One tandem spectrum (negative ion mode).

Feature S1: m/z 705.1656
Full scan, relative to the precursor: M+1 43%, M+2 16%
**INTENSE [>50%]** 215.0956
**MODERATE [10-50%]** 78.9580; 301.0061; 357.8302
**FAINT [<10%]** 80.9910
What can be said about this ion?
Level 4: C29H34F3N2O13P | [M-H]-. Elutes at 283 s. CE 40.
Assigned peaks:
  215.0956 = C6H17FN2O3P-
  78.9580 = O3P-

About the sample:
Organism: Triticum aestivum
Mass spectrometer: Thermo Q Exactive HF-X Orbitrap
Extract: 80% methanol
Material: grain
Method: negative polarity, C18
Strain: Zhengmai 7698
Sample metadata: sample source: wheat grains; cultivar: ZM7698
Project: Comparative untargeted metabolomics analysis the wheat grains in cultivars zhengmai 7698 and zhoumai 22
Repository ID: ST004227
